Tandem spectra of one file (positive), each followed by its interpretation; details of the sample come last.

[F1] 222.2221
**strong [25-100%]** 149.1327 [C11H17+ (loss of C4H11N)], 205.1953 [C15H25+ (loss of NH3)], 95.0856 [C7H11+ (loss of C8H17N)], 109.1013 [C8H13+ (loss of C7H15N)], 135.1169 [C10H15+ (loss of C5H13N)], 123.1169 [C9H15+ (loss of C6H13N)]
**weak [0-25%]** 81.0701 [C6H9+ (loss of C9H19N)], 121.1012 [C9H13+ (loss of C6H15N)], 107.0857 [C8H11+ (loss of C7H17N)], 93.0699 [C7H9+ (loss of C8H19N)], 222.2218 [C15H28N+ precursor], 163.1484, 97.1014
Result: Composition C15H28N+; not identified further. It comes off at 3.5 min.

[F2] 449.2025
**strong [25-100%]** 155.0703 [C8H11O3+], 87.0442 [C4H7O2+], 173.0813 [C8H13O4+]
**weak [0-25%]** 191.0922 [C8H15O5+], 259.1174 [C12H19O6+ (loss of C8H14O5)], 105.0548 [C4H9O3+], 277.1282 [C12H21O7+ (loss of C8H12O4)], 241.1062 [C12H17O5+], 188.1055, 127.1276, 136.8812
Result: Composition C20H33O11+; not identified further. It comes off at 3.6 min.

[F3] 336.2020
**strong [25-100%]** 101.0598 [C5H9O2+], 83.0494 [C5H7O+]
**weak [0-25%]** 201.1122 [C10H17O4+ (loss of C5H13NO3)], 119.0704 [C5H11O3+], 183.1017 [C10H15O3+ (loss of C5H15NO4)], 219.1230 [C10H19O5+ (loss of C5H11NO2)]
Result: Composition C15H30NO7+; not identified further. It comes off at 3.6 min.

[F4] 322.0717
**strong [25-100%]** 250.0863 [C16H12NO2+ (loss of C2O3)], 248.0709 [C16H10NO2+ (loss of C2H2O3)], 276.0656 [C17H10NO3+ (loss of CH2O2)], 172.0393 [C10H6NO2+ (loss of C8H6O3)], 249.0787 [C16H11NO2+•], 222.0917 [C15H12NO+ (loss of C3O4)], 232.0760 [C16H10NO+ (loss of C2H2O4)], 233.0838 [C16H11NO+•]
**weak [0-25%]** 219.1747, 322.0715 [C18H12NO5+ precursor], 260.0706 [C17H10NO2+ (loss of CH2O3)], 278.0810 [C17H12NO3+ (loss of CO2)], 204.0802 [C15H10N+ (loss of C3H2O5)], 220.0762 [C15H10NO+ (loss of C3H2O4)]
Result: Likely formula C18H11NO5 ([M+H]+, ion C18H12NO5+). It comes off at 3.6 min.

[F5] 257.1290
**strong [25-100%]** 257.1288 [C15H17N2O2+ precursor], 229.1336 [C14H17N2O+ (loss of CO)], 242.1053 [C14H14N2O2+•], 229.0981 [C13H13N2O2+ (loss of C2H4)], 228.0889 [C13H12N2O2+•]
**weak [0-25%]** 212.1072 [C14H14NO+ (loss of CH3NO)], 200.0949 [C12H12N2O+•], 227.0808 [C13H11N2O2+ (loss of C2H6)], 140.0686, 201.1390 [C13H17N2+ (loss of C2O2)], 240.1021 [C15H14NO2+ (loss of NH3)], 214.1095 [C13H14N2O+•], 239.1179 [C15H15N2O+ (loss of H2O)], 197.0836
Result: Composition C15H17N2O2+; not identified further. It comes off at 3.6 min.

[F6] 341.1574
**strong [25-100%]** 341.1575 [C15H26NaO7+ precursor], 241.1048 [C10H18NaO5+ (loss of C5H8O2)], 223.0943 [C10H16NaO4+ (loss of C5H10O3)]
**weak [0-25%]** 141.0522 [C5H10NaO3+], 123.0418 [C5H8NaO2+]
Result: Likely formula C15H26O7 ([M+Na]+, ion C15H26NaO7+). It comes off at 3.6 min.

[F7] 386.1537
**strong [25-100%]** 292.1448 [C18H18N3O+ (loss of C2H6O2S)], 223.1444 [C12H19N2O2+ (loss of C8H5NOS)], 368.1431 [C20H22N3O2S+ (loss of H2O)], 195.1493 [C11H19N2O+ (loss of C9H5NO2S)], 193.0795 [C10H13N2S+ (loss of C10H11NO3)], 334.1557 [C20H20N3O2+ (loss of H4OS)], 326.1315 [C18H20N3OS+ (loss of C2H4O2)], 308.1212 [C18H18N3S+ (loss of C2H6O3)]
**weak [0-25%]** 386.1546 [C20H24N3O3S+ precursor], 273.0692 [C14H13N2O2S+ (loss of C6H11NO)], 241.1012, 178.1228 [C11H16NO+], 235.0907 [C12H15N2OS+ (loss of C8H9NO2)], 296.1021 [C16H14N3O3+ (loss of C4H10S)]
Result: Likely formula C20H23N3O3S ([M+H]+, ion C20H24N3O3S+). It comes off at 3.6 min.

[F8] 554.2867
**strong [25-100%]** 232.0970 [C13H14NO3+], 363.1917 [C19H27N2O5+ (loss of C11H13NO2)], 317.1859 [C18H25N2O3+], 86.0966 [C5H12N+], 174.0916 [C11H12NO+], 536.2753 [C30H38N3O6+ (loss of H2O)], 345.1814 [C19H25N2O4+]
**weak [0-25%]** 135.0441 [C8H7O2+], 204.1020 [C12H14NO2+], 250.1071 [C13H16NO4+], 107.0493 [C7H7O+], 186.0918 [C12H12NO+], 423.1919 [C24H27N2O5+ (loss of C6H13NO2)], 157.0648 [C11H9O+]
Result: Likely formula C30H39N3O7 ([M+H]+, ion C30H40N3O7+). Class: Carboxylic acids and derivatives. It comes off at 3.6 min.

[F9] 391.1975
**strong [25-100%]** 83.0494 [C5H7O+], 101.0598 [C5H9O2+], 149.0235 [C8H5O3+], 87.0442 [C4H7O2+]
**weak [0-25%]** 169.0862 [C9H13O3+], 187.0963 [C9H15O4+], 167.0342 [C8H7O4+], 205.1071 [C9H17O5+ (loss of C9H14O4)], 105.0547 [C4H9O3+], 119.0702 [C5H11O3+], 173.0811 [C8H13O4+], 155.0705 [C8H11O3+], 183.1019, 201.1126
Result: Likely formula C18H30O9 ([M+H]+, ion C18H31O9+). Class: Carboxylic acids and derivatives. It comes off at 3.7 min.

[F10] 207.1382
**strong [25-100%]** 109.0649 [C7H9O+ (loss of C6H10O)], 111.0805 [C7H11O+ (loss of C6H8O)], 207.1382 [C13H19O2+ precursor], 189.1274 [C13H17O+ (loss of H2O)], 147.1169 [C11H15+ (loss of C2H4O2)], 165.1272 [C11H17O+ (loss of C2H2O)], 149.0963 [C10H13O+ (loss of C3H6O)], 171.1168 [C13H15+ (loss of 2 H2O)]
**weak [0-25%]** 121.1012 [C9H13+ (loss of C4H6O2)], 97.0649 [C6H9O+ (loss of C7H10O)], 151.0758 [C9H11O2+ (loss of C4H8)], 119.0856 [C9H11+ (loss of C4H8O2)], 161.0961 [C11H13O+ (loss of C2H6O)], 85.0648 [C5H9O+ (loss of C8H10O)]
Result: Composition C13H19O2+; not identified further. It comes off at 3.7 min.
Candidates for C13H18O2 [M+H]+, with the chance of each: 4-Oxo-b-ionone, CC(=O)C=CC1=C(C)C(=O)CCC1(C)C, p=0.06; CC1=CCC2(O1)C(C)=CC(=O)CC2(C)C, p=0.04; 3,5,5-trimethyl-4-[(E)-3-oxobut-1-enyl]cyclohex-3-en-1-one, CC(=O)C=CC1=C(C)CC(=O)CC1(C)C, p=0.04; something else, p=0.86

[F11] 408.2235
**strong [25-100%]** 83.0494 [C5H7O+], 101.0598 [C5H9O2+], 169.0860 [C9H13O3+], 87.0442 [C4H7O2+], 187.0966 [C9H15O4+]
**weak [0-25%]** 205.1073 [C9H17O5+], 155.0704 [C8H11O3+], 173.0809 [C8H13O4+], 105.0548 [C4H9O3+], 273.1332 [C13H21O6+ (loss of C5H13NO3)], 183.1019 [C10H15O3+], 191.0913 [C8H15O5+], 119.0704 [C5H11O3+], 287.1500 [C14H23O6+ (loss of C4H11NO3)]
Result: Likely formula C18H30O9 ([M+NH4]+, ion C18H34NO9+). Class: Carboxylic acids and derivatives. It comes off at 3.7 min.

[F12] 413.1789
**strong [25-100%]** 413.1785 [C18H30NaO9+ precursor]
**weak [0-25%]** 227.0893 [C9H16NaO5+ (loss of C9H14O4)], 313.1264 [C13H22NaO7+ (loss of C5H8O2)], 295.1153 [C13H20NaO6+ (loss of C5H10O3)], 209.0786 [C9H14NaO4+], 309.1312 [C14H22NaO6+ (loss of C4H8O3)], 327.1417 [C14H24NaO7+ (loss of C4H6O2)], 241.1053 [C10H18NaO5+ (loss of C8H12O4)], 195.0629 [C8H12NaO4+], 213.0743 [C8H14NaO5+], 223.0935 [C10H16NaO4+ (loss of C8H14O5)], 141.0530 [C5H10NaO3+], 301.1430, 252.8722
Result: Likely formula C18H30O9 ([M+Na]+, ion C18H30NaO9+). It comes off at 3.7 min.

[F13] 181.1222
**strong [25-100%]** 181.1225 [C11H17O2+ precursor]
**weak [0-25%]** 135.1169 [C10H15+ (loss of CH2O2)], 163.1119 [C11H15O+ (loss of H2O)], 107.0856 [C8H11+ (loss of C3H6O2)], 121.1012 [C9H13+ (loss of C2H4O2)], 95.0856 [C7H11+ (loss of C4H6O2)], 145.1014 [C11H13+ (loss of 2 H2O)], 139.0755 [C8H11O2+ (loss of C3H6)], 123.0805 [C8H11O+ (loss of C3H6O)], 93.0700 [C7H9+ (loss of C4H8O2)], 81.0701 [C6H9+ (loss of C5H8O2)], 125.0600 [C7H9O2+ (loss of C4H8)], 153.1274 [C10H17O+ (loss of CO)], 111.9683
Result: Level 2: Dihydroactinidiolide | C11H16O2 | [M+H]+ | CC1(C)CCCC2(C)OC(=O)C=C12. (Benzofurans). It comes off at 3.7 min.

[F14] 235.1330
**strong [25-100%]** 235.1329 [C14H19O3+ precursor]
**weak [0-25%]** 161.0965 [C11H13O+ (loss of C3H6O2)], 165.0547 [C9H9O3+ (loss of C5H10)], 217.1592, 121.1014 [C9H13+ (loss of C5H6O3)], 119.0856 [C9H11+ (loss of C5H8O3)], 193.1229 [C12H17O2+ (loss of C2H2O)], 147.1169 [C11H15+ (loss of C3H4O3)], 170.9578, 171.1166 [C13H15+ (loss of CH2O2 + H2O)], 133.1014 [C10H13+ (loss of C4H6O3)], 217.1230 [C14H17O2+ (loss of H2O)], 107.0856 [C8H11+ (loss of C6H8O3)], 175.1126 [C12H15O+ (loss of C2H4O2)]
Result: Composition C14H19O3+; not identified further. It comes off at 3.8 min.

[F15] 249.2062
**strong [25-100%]** 115.1120 [C7H15O+ (loss of C6H14O3)], 117.0912 [C6H13O2+ (loss of C7H16O2)], 173.1539 [C10H21O2+ (loss of C3H8O2)]
**weak [0-25%]** 219.1939, 97.1014 [C7H13+ (loss of C6H16O4)], 84.9599, 249.2048 [C13H29O4+ precursor], 143.9962, 101.0959 [C6H13O+ (loss of C7H16O3)], 75.0441 [C3H7O2+ (loss of C10H22O2)], 119.0857 [C9H11+ (loss of C4H18O4)], 100.0759, 94.9312, 175.1583
Result: Likely formula C13H28O4 ([M+H]+, ion C13H29O4+). Class: Organooxygen compounds. It comes off at 3.8 min.
Candidates for C13H28O4 [M+H]+, with the chance of each: Tri(propylene glycol) butyl ether, CCCCOCC(C)OCC(C)OCC(C)O, p=0.30; 2-[2-(2-butoxypropoxy)propoxy]propan-1-ol, CCCCOC(C)COC(C)COC(C)CO, p=0.08; 1-[1-(2-butoxypropoxy)propan-2-yloxy]propan-2-ol, CCCCOC(C)COCC(C)OCC(C)O, p=0.04; something else, p=0.58

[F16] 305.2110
**strong [25-100%]** 109.1014 [C8H13+ (loss of C11H16O3)], 135.0806 [C9H11O+ (loss of C10H18O2)], 107.0857 [C8H11+ (loss of C11H18O3)], 149.0962 [C10H13O+ (loss of C9H16O2)]
**weak [0-25%]** 127.1117 [C8H15O+ (loss of C11H14O2)], 121.1017 [C9H13+ (loss of C10H16O3)], 305.2113 [C19H29O3+ precursor], 95.0492 [C6H7O+], 93.0701 [C7H9+], 133.1014 [C10H13+ (loss of C9H16O3)], 85.0651 [C5H9O+], 191.1429 [C13H19O+ (loss of C6H10O2)], 105.0700 [C8H9+], 287.2002 [C19H27O2+ (loss of H2O)]
Result: Composition C19H29O3+; not identified further. It comes off at 3.8 min.

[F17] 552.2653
**strong [25-100%]** 155.0704 [C8H11O3+], 87.0442 [C4H7O2+], 259.1179 [C12H19O6+]
**weak [0-25%]** 173.0811 [C8H13O4+], 191.0915 [C8H15O5+], 241.1073 [C12H17O5+], 345.1548 [C16H25O8+], 363.1652 [C16H27O9+ (loss of C8H15NO4)], 277.1285 [C12H21O7+], 105.0545 [C4H9O3+], 327.1432, 431.1900, 449.1987
Result: Likely formula C24H38O13 ([M+NH4]+, ion C24H42NO13+). Class: Carboxylic acids and derivatives. It comes off at 3.8 min.
Candidates for C24H38O13 [M+NH4]+, with the chance of each: CC(O)CC(=O)OC(C)CC(=O)OC(C)CC(=O)OC(C)CC(=O)OC(C)CC(=O)OC(C)CC(=O)O, p=0.51; something else, p=0.49

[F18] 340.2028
**strong [25-100%]** 322.1917 [C20H24N3O+ (loss of H2O)], 340.2022 [C20H26N3O2+ precursor], 177.1387 [C11H17N2+ (loss of C9H9NO2)], 144.0809 [C10H10N+ (loss of C10H16N2O2)]
**weak [0-25%]** 205.1338 [C12H17N2O+ (loss of C8H9NO)], 130.0654 [C9H8N+], 94.0654 [C6H8N+], 121.0763 [C7H9N2+], 293.1518, 149.0715 [C8H9N2O+ (loss of C12H17NO)], 181.1233, 135.0916, 163.0868, 294.1963
Result: Likely formula C20H25N3O2 ([M+H]+, ion C20H26N3O2+). Class: Indoles and derivatives. It comes off at 3.8 min.

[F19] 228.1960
**strong [25-100%]** 95.0856 [C7H11+ (loss of C6H15NO2)], 175.1483 [C13H19+ (loss of 2 H2O + NH3)], 109.1013 [C8H13+ (loss of C5H13NO2)], 81.0701 [C6H9+ (loss of C7H17NO2)], 83.0858 [C6H11+ (loss of C7H15NO2)], 193.1588 [C13H21O+ (loss of H2O + NH3)], 97.1014 [C7H13+ (loss of C6H13NO2)], 133.1013 [C10H13+ (loss of C3H13NO2)]
**weak [0-25%]** 119.0855 [C9H11+ (loss of C4H15NO2)], 93.0700 [C7H9+ (loss of C6H17NO2)], 228.1959 [C13H26NO2+ precursor], 111.0804 [C7H11O+ (loss of C6H15NO)], 151.1484 [C11H19+ (loss of C2H7NO2)], 147.1167 [C11H15+ (loss of C2H11NO2)]
Result: Composition C13H26NO2+; not identified further. It comes off at 3.8 min.

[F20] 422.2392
**strong [25-100%]** 83.0493 [C5H7O+], 101.0598 [C5H9O2+]
**weak [0-25%]** 183.1017 [C10H15O3+], 201.1121 [C10H17O4+], 169.0860 [C9H13O3+], 187.0966 [C9H15O4+], 87.0442 [C4H7O2+], 219.1229 [C10H19O5+], 119.0703 [C5H11O3+], 287.1492, 105.0546, 301.1644
Result: Likely formula C19H32O9 ([M+NH4]+, ion C19H36NO9+). It comes off at 3.9 min.

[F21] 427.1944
**strong [25-100%]** 427.1943 [C19H32NaO9+ precursor], 227.0893 [C9H16NaO5+], 327.1419 [C14H24NaO7+ (loss of C5H8O2)]
**weak [0-25%]** 223.0943 [C10H16NaO4+], 323.1470 [C15H24NaO6+ (loss of C4H8O3)], 309.1312 [C14H22NaO6+ (loss of C5H10O3)], 209.0786 [C9H14NaO4+], 241.1048 [C10H18NaO5+ (loss of C9H14O4)], 141.0522 [C5H10NaO3+], 123.0418 [C5H8NaO2+], 127.0367 [C4H8NaO3+], 250.9385, 341.1557, 232.9294
Result: Likely formula C19H32O9 ([M+Na]+, ion C19H32NaO9+). It comes off at 3.9 min.

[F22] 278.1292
**strong [25-100%]** 278.1291 [C17H16N3O+ precursor], 161.0711 [C9H9N2O+ (loss of C8H7N)], 130.0653 [C9H8N+ (loss of C8H8N2O)]
**weak [0-25%]** 104.0493 [C7H6N+ (loss of C10H10N2O)], 149.0710 [C8H9N2O+ (loss of C9H7N)], 119.0604
Result: Likely formula C17H15N3O ([M+H]+, ion C17H16N3O+). It comes off at 3.9 min.

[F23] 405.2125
**strong [25-100%]** 83.0494 [C5H7O+], 101.0598 [C5H9O2+]
**weak [0-25%]** 169.0860 [C9H13O3+], 87.0442 [C4H7O2+], 187.0968 [C9H15O4+], 183.1017 [C10H15O3+], 201.1123 [C10H17O4+], 119.0706 [C5H11O3+], 105.0546
Result: Likely formula C19H32O9 ([M+H]+, ion C19H33O9+). It comes off at 3.9 min.

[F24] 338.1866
**strong [25-100%]** 338.1866 [C20H24N3O2+ precursor], 221.1287 [C12H17N2O2+ (loss of C8H7N)], 193.1337 [C11H17N2O+ (loss of C9H7NO)], 179.1179 [C10H15N2O+ (loss of C10H9NO)]
**weak [0-25%]** 320.1756 [C20H22N3O+ (loss of H2O)], 130.0653 [C9H8N+], 95.0605 [C5H7N2+], 292.1801 [C19H22N3+ (loss of CH2O2)], 137.0708 [C7H9N2O+], 165.0657 [C8H9N2O2+ (loss of C12H15N)], 110.0599 [C6H8NO+], 232.9285, 250.9385, 123.0557
Result: Likely formula C20H23N3O2 ([M+H]+, ion C20H24N3O2+). It comes off at 3.9 min.

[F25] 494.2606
**strong [25-100%]** 83.0494 [C5H7O+], 101.0598 [C5H9O2+], 169.0859 [C9H13O3+], 155.0704 [C8H11O3+], 87.0443 [C4H7O2+]
**weak [0-25%]** 187.0969 [C9H15O4+], 173.0808 [C8H13O4+], 273.1324 [C13H21O6+], 291.1437 [C13H23O7+], 183.1015 [C10H15O3+], 205.1075 [C9H17O5+], 105.0550 [C4H9O3+], 191.0915 [C8H15O5+], 255.1241
Result: Likely formula C22H36O11 ([M+NH4]+, ion C22H40NO11+). Class: Carboxylic acids and derivatives. It comes off at 3.9 min.

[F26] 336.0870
**strong [25-100%]** 248.0709 [C16H10NO2+ (loss of C3H4O3)], 276.0658 [C17H10NO3+ (loss of C2H4O2)], 291.0848
**weak [0-25%]** 184.0394 [C11H6NO2+ (loss of C8H8O3)], 202.0500 [C11H8NO3+ (loss of C8H6O2)], 336.0872 [C19H14NO5+ precursor], 156.0446 [C10H6NO+ (loss of C9H8O4)], 220.0757 [C15H10NO+ (loss of C4H4O4)], 174.0551 [C10H8NO2+ (loss of C9H6O3)], 290.0816 [C18H12NO3+ (loss of CH2O2)], 249.0788, 137.0600, 308.0920, 212.0352
Result: Composition C19H14NO5+; not identified further. It comes off at 3.9 min.

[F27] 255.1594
**strong [25-100%]** 195.1381 [C12H19O2+ (loss of C2H4O2)]
**weak [0-25%]** 109.1013 [C8H13+ (loss of C6H10O4)], 255.1592 [C14H23O4+ precursor], 139.0755 [C8H11O2+ (loss of C6H12O2)], 151.1483 [C11H19+ (loss of C3H4O4)], 149.1327 [C11H17+ (loss of C3H6O4)], 167.1432 [C11H19O+ (loss of C3H4O3)], 137.0962 [C9H13O+ (loss of C5H10O3)], 191.1432, 95.0856, 135.0805, 193.1587, 125.0961, 175.1485
Result: Composition C14H23O4+; not identified further. It comes off at 4.0 min.

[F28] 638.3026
**strong [25-100%]** 155.0705 [C8H11O3+], 259.1179 [C12H19O6+]
**weak [0-25%]** 87.0443 [C4H7O2+], 173.0811 [C8H13O4+], 241.1075 [C12H17O5+], 345.1558 [C16H25O8+], 191.0912 [C8H15O5+], 277.1284 [C12H21O7+], 105.0547 [C4H9O3+], 363.1630, 449.2001, 431.1907
Result: Likely formula C28H44O15 ([M+NH4]+, ion C28H48NO15+). Class: Carboxylic acids and derivatives. It comes off at 4.1 min.
Candidates for C28H44O15 [M+NH4]+, with the chance of each: CC(O)CC(=O)OC(C)CC(=O)OC(C)CC(=O)OC(C)CC(=O)OC(C)CC(=O)OC(C)CC(=O)OC(C)CC(=O)O, p=0.54; something else, p=0.46

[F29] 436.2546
**strong [25-100%]** 83.0493 [C5H7O+], 101.0598 [C5H9O2+]
**weak [0-25%]** 183.1017 [C10H15O3+], 201.1122 [C10H17O4+], 219.1230 [C10H19O5+], 119.0704 [C5H11O3+], 301.1647 [C15H25O6+ (loss of C5H13NO3)], 319.1755
Result: Likely formula C20H34O9 ([M+NH4]+, ion C20H38NO9+). It comes off at 4.1 min.

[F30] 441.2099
**strong [25-100%]** 441.2100 [C20H34NaO9+ precursor], 241.1049 [C10H18NaO5+], 341.1575 [C15H26NaO7+ (loss of C5H8O2)], 223.0943 [C10H16NaO4+], 323.1468 [C15H24NaO6+ (loss of C5H10O3)]
**weak [0-25%]** 141.0523 [C5H10NaO3+], 123.0417 [C5H8NaO2+]
Result: Likely formula C20H34O9 ([M+Na]+, ion C20H34NaO9+). It comes off at 4.1 min.

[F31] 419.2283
**strong [25-100%]** 83.0494 [C5H7O+], 101.0599 [C5H9O2+]
**weak [0-25%]** 183.1017 [C10H15O3+], 201.1123 [C10H17O4+], 119.0704 [C5H11O3+], 219.1231
Result: Likely formula C20H34O9 ([M+H]+, ion C20H35O9+). This ion alone may not settle the call. It comes off at 4.1 min.

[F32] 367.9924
**strong [25-100%]** 367.9921 [C18H11BrNO3+ precursor]
**weak [0-25%]** 261.0786 [C17H11NO2+•], 233.0840 [C16H11NO+•], 168.0447 [C11H6NO+ (loss of C7H5BrO2)], 288.0656 [C18H10NO3+ (loss of HBr)], 349.9811 [C18H9BrNO2+ (loss of H2O)], 339.9980 [C17H11BrNO2+ (loss of CO)], 289.0732 [C18H11NO3+•], 260.0718 [C17H10NO2+ (loss of CHBrO)], 198.9393 [C7H4BrO2+ (loss of C11H7NO)], 312.0031 [C16H11BrNO+ (loss of C2O2)], 144.0443 [C9H6NO+], 232.0756 [C16H10NO+ (loss of C2HBrO2)], 321.9864 [C17H9BrNO+ (loss of CH2O2)]
Result: Likely formula C18H10BrNO3 ([M+H]+, ion C18H11BrNO3+). It comes off at 4.1 min.
Candidates for C18H10BrNO3 [M+H]+, with the chance of each: 3-[(6-bromo-4-oxochromen-3-yl)methylidene]-1H-indol-2-one, O=C1Nc2ccccc2C1=Cc1coc2ccc(Br)cc2c1=O, p=0.18; 5-bromo-2-(3-hydroxyquinolin-2-yl)indene-1,3-dione, O=C1c2ccc(Br)cc2C(=O)C1c1nc2ccccc2cc1O, p=0.12; C.I. Disperse Yellow 64, O=C1c2ccccc2C(=O)C1c1nc2ccccc2c(Br)c1O, p=0.03; something else, p=0.67

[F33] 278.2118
**strong [25-100%]** 218.1906 [C15H24N+ (loss of C2H4O2)], 260.2011 [C17H26NO+ (loss of H2O)]
**weak [0-25%]** 117.0700 [C9H9+ (loss of C8H19NO2)], 91.0543 [C7H7+ (loss of C10H21NO2)], 120.0809 [C8H10N+ (loss of C9H18O2)], 105.0699 [C8H9+ (loss of C9H19NO2)], 131.0857 [C10H11+ (loss of C7H17NO2)], 278.2115 [C17H28NO2+ precursor], 97.1014 [C7H13+ (loss of C10H15NO2)], 162.0917 [C10H12NO+ (loss of C7H16O)], 145.1017 [C11H13+ (loss of C6H15NO2)], 119.0856 [C9H11+ (loss of C8H17NO2)], 201.1635, 109.1009
Result: Likely formula C17H27NO2 ([M+H]+, ion C17H28NO2+). It comes off at 4.1 min.
Candidates for C17H27NO2 [M+H]+, with the chance of each: CCCCCCC(O)C(Cc1ccccc1)NC(C)=O (in silico), p=0.12; something else, p=0.88

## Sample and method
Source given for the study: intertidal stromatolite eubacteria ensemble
MS platform: Q Exactive
Preparation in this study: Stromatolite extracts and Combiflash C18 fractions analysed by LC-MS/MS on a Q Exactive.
Material: stromatolite
Flag: 10
Setting: intertidal pool
Data set: South African Stromatolites 03/18 Scoenmakerskop
Repository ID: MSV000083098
